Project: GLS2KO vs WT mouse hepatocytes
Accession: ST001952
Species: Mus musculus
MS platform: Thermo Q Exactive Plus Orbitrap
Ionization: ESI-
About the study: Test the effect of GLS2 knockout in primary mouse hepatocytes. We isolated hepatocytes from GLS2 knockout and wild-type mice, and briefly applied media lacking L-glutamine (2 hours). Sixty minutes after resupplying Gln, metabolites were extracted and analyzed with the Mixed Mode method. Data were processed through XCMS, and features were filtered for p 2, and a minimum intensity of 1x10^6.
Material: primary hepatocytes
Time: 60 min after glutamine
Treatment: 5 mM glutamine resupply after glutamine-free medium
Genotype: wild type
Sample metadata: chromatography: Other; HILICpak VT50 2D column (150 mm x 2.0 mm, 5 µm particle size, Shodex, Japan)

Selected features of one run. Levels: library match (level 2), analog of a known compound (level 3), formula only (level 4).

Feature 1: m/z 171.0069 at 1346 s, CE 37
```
78.9593 = 100 (O3P- (loss of C3H8O3))
96.9602 = 3
96.9700 = 7 (H2O4P- (loss of C3H6O2))
171.0085 = 15 (precursor)
```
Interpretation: C3H8O6P-; most likely C3H9O6P as [M-H]-. No structure assigned.
Possible structures for C3H9O6P [M-H]- (probability): Glycerol 3-phosphate, O=P(O)(O)OCC(O)CO (27%) | Glycerol 2-phosphate, O=P(O)(O)OC(CO)CO (23%) | not listed (50%)

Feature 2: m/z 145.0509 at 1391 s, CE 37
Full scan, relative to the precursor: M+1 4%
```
67.0520 = 2
83.0504 = 27 (C5H7O- (loss of CH2O3))
101.0610 = 100 (C5H9O2- (loss of CO2))
145.0508 = 15 (precursor)
```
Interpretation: Composition C6H9O4-; not identified further.

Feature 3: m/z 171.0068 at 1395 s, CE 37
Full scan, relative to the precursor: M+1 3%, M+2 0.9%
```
78.9592 = 100 (O3P- (loss of C3H8O3))
96.9699 = 7 (H2O4P- (loss of C3H6O2))
171.0071 = 16 (precursor)
```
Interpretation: C3H8O6P-; most likely C3H9O6P as [M-H]-. No structure assigned.
Possible structures for C3H9O6P [M-H]- (probability): Glycerol 3-phosphate, O=P(O)(O)OCC(O)CO (27%) | Glycerol 2-phosphate, O=P(O)(O)OC(CO)CO (23%) | not listed (50%)

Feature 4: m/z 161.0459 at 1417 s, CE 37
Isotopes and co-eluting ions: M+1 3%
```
59.0137 = 21 (C2H3O2-)
99.0456 = 58 (C5H7O2- (loss of CH2O3))
101.0247 = 100 (C4H5O3- (loss of C2H4O2))
143.0350 = 6 (C6H7O4- (loss of H2O))
161.0465 = 21 (precursor)
```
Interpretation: Composition C6H9O5-; not identified further.

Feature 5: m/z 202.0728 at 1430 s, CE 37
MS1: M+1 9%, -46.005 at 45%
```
59.0138 = 40 (C2H3O2-)
114.0932 = 24 (C6H12NO- (loss of C2O4))
116.0719 = 49 (C5H10NO2- (loss of C3H2O3))
142.0516 = 100 (C6H8NO3- (loss of C2H4O2))
160.0620 = 46 (C6H10NO4- (loss of C2H2O))
202.0732 = 48 (precursor)
```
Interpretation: Composition C8H12NO5-; not identified further. Likely class: Carboxylic acids and derivatives.

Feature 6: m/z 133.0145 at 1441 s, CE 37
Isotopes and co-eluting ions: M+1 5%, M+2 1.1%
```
63.8925 = 1
71.0142 = 84 (C3H3O2- (loss of CH2O3))
72.9934 = 18 (C2HO3- (loss of C2H4O2))
74.0931 = 1
89.0248 = 9 (C3H5O3- (loss of CO2))
115.0041 = 100 (C4H3O4- (loss of H2O))
133.0147 = 24 (precursor)
```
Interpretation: Composition C4H5O5-; not identified further. Likely class: Hydroxy acids and derivatives.

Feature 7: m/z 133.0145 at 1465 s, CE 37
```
71.0139 = 90 (C3H3O2- (loss of CH2O3))
72.9931 = 12 (C2HO3- (loss of C2H4O2))
104.0246 = 11
115.0039 = 100 (C4H3O4- (loss of H2O))
133.0141 = 22 (precursor)
```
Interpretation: Composition C4H5O5-; not identified further.

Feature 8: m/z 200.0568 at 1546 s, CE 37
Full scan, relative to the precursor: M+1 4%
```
70.0300 = 100 (C3H4NO-)
80.0366 = 13
112.0771 = 56 (C6H10NO- (loss of C2O4))
138.0564 = 29 (C7H8NO2- (loss of CH2O3))
142.8822 = 12
156.0665 = 18 (C7H10NO3- (loss of CO2))
182.0463 = 50 (C8H8NO4- (loss of H2O))
```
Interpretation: C8H10NO5-; most likely C8H11NO5 as [M-H]-. No structure assigned. Likely class: Carboxylic acids and derivatives.
Possible structures for C8H11NO5 [M-H]- (probability): 2-(prop-2-enoylamino)pentanedioic acid, C=CC(=O)NC(CCC(=O)O)C(=O)O (35%) | 4-(3-carboxypropylamino)-4-oxobut-2-enoic acid, O=C(O)C=CC(=O)NCCCC(=O)O (4%) | not listed (61%)

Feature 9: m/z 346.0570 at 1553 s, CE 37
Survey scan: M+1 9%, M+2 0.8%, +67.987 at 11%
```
78.9592 = 100 (O3P-)
96.9698 = 27 (H2O4P-)
100.9462 = 5
126.9052 = 2
134.0475 = 11 (C5H4N5-)
150.9805 = 4 (C3H4O5P-)
211.0016 = 4
346.0571 = 37 (precursor)
```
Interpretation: adenosine 5'-monophosphate, C10H14N5O7P, [M-H]-, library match (level 2). SMILES Nc1ncnc2c1ncn2C1OC(COP(=O)(O)O)C(O)C1O Ambiguous: 3'-AMP (Nc1ncnc2c1ncn2C1OC(CO)C(OP(=O)(O)O)C1O) fits too. Class: Nucleosides, nucleotides, and analogues > Purine nucleotides.

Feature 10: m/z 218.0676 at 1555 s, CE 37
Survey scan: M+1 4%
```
53.9665 = 8
69.0420 = 9
74.0250 = 100 (C2H4NO2-)
87.9394 = 8
116.0356 = 51 (C4H6NO3-)
126.9053 = 47
156.0671 = 31 (C7H10NO3- (loss of CH2O3))
```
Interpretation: C8H12NO6-; most likely C8H13NO6 as [M-H]-. No structure assigned. Likely class: Carboxylic acids and derivatives.
Possible structures for C8H13NO6 [M-H]- (probability): CC(O)(CC(=O)O)CC(=O)NCC(=O)O (13%) | not listed (87%)

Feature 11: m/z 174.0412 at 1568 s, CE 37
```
74.0249 = 1
75.0090 = 3
102.0563 = 100 (C4H8NO2- (loss of C2O3))
116.0722 = 2
156.0308 = 2
```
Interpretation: Composition C6H8NO5-; not identified further. Likely class: Carboxylic acids and derivatives.

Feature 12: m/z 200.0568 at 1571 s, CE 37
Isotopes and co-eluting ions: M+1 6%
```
70.0300 = 100 (C3H4NO-)
84.8686 = 17
112.0770 = 41 (C6H10NO- (loss of C2O4))
182.0460 = 24 (C8H8NO4- (loss of H2O))
```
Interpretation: C8H10NO5-; most likely C8H11NO5 as [M-H]-. No structure assigned. Likely class: Carboxylic acids and derivatives.
Possible structures for C8H11NO5 [M-H]- (probability): 2-(prop-2-enoylamino)pentanedioic acid, C=CC(=O)NC(CCC(=O)O)C(=O)O (13%) | 4-(3-carboxypropylamino)-4-oxobut-2-enoic acid, O=C(O)C=CC(=O)NCCCC(=O)O (3%) | not listed (84%)
